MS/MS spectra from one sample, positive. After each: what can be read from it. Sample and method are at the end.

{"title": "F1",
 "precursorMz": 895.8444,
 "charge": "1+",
 "data": [[579.534, 48, "C37H71O4+"], [580.555, 8], [593.544, 11], [594.549, 10, "C37H72NO4+"], [595.556, 9], [596.565, 8, "C37H74NO4+"], [597.489, 5], [598.495, 9], [600.510, 7], [601.519, 8, "C34H69N2O6+"], [607.556, 8], [608.565, 6, "C38H74NO4+"], [613.482, 11], [615.498, 5], [622.579, 6, "C39H76NO4+"], [877.733, 10], [878.731, 8], [895.841, 100, "C55H111N2O6+ precursor"]]}
Interpretation: The ion is C55H111N2O6+. This ion alone may not settle the call. Elutes at 654 s.

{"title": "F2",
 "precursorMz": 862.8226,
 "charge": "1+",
 "data": [[561.491, 9], [561.525, 25, "C37H69O3+"], [563.505, 100, "C36H67O4+"], [564.508, 7], [565.521, 39, "C36H69O4+"], [565.555, 94, "C37H73O3+"], [575.505, 47], [576.502, 4], [577.522, 24, "C37H69O4+"], [589.520, 61], [589.554, 36, "C39H73O3+"], [591.534, 8, "C38H71O4+"], [602.516, 3], [603.534, 40], [617.591, 4], [827.770, 4], [845.772, 7], [845.801, 5, "C55H105O5+"]]}
Interpretation: Best ion formula, uncertain: C55H108NO5+. Elutes at 659 s.

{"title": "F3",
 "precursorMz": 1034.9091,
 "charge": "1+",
 "data": [[311.239, 1, "C22H31O+"], [623.504, 3, "C41H67O4+"], [649.521, 3, "C43H69O4+"], [651.536, 1, "C43H71O4+"], [687.630, 11, "C45H83O4+"], [689.646, 19, "C45H85O4+"], [713.648, 2, "C47H85O4+"], [733.609, 1], [735.636, 1, "C49H83O4+"], [737.646, 2, "C49H85O4+"], [761.648, 2, "C51H85O4+"], [985.779, 1], [999.866, 1], [1001.805, 1], [1001.833, 1], [1013.852, 1], [1017.891, 5, "C67H117O6+"], [1034.914, 100, "C67H120NO6+ precursor"]]}
Interpretation: Best ion formula, uncertain: C67H120NO6+. Elutes at 670 s.

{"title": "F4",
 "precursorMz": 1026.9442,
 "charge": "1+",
 "data": [[195.035, 7], [577.514, 4], [599.505, 8, "C39H67O4+"], [601.525, 2, "C39H69O4+"], [603.541, 5, "C39H71O4+"], [627.539, 2, "C41H71O4+"], [677.646, 3, "C44H85O4+"], [687.627, 2, "C45H83O4+"], [689.646, 12, "C45H85O4+"], [715.659, 3, "C47H87O4+"], [727.662, 3, "C48H87O4+"], [729.680, 18, "C48H89O4+"], [731.689, 2, "C48H91O4+"], [906.767, 2], [941.850, 2, "C61H113O6+"], [968.876, 5, "C63H116O6+•"], [1009.910, 8], [1026.945, 100, "C66H124NO6+ precursor"]]}
Interpretation: Likely formula C66H120O6 ([M+NH4]+, ion C66H124NO6+). Likely class: Glycerolipids. Elutes at 693 s.

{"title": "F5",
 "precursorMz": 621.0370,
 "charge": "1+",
 "data": [[146.874, 2], [232.982, 10], [324.910, 18, "C3H2O16P+"], [340.902, 3], [342.910, 5], [366.957, 3], [427.013, 94], [445.019, 8], [448.988, 2], [516.932, 2], [603.029, 55, "C16H17FN4O18P+"], [621.042, 100, "C16H19FN4O19P+ precursor"]]}
Interpretation: Formula only (level 4): ion C16H19FN4O19P+; adduct uncertain. Elutes at 774 s.

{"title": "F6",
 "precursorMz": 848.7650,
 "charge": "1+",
 "data": [[549.489, 15, "C35H65O4+"], [550.491, 1], [551.503, 22, "C35H67O4+"], [575.505, 47, "C37H67O4+"], [577.519, 9, "C37H69O4+"], [603.533, 7, "C39H71O4+"], [831.748, 2, "C53H99O6+"], [848.772, 100, "C53H102NO6+ precursor"]]}
Interpretation: Likely formula C53H98O6 ([M+NH4]+, ion C53H102NO6+). Likely class: Glycerolipids. Elutes at 787 s.

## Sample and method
Source given for the study: Homo sapiens/Rattus norvegicus
Method: QTOF positive mode
Dataset: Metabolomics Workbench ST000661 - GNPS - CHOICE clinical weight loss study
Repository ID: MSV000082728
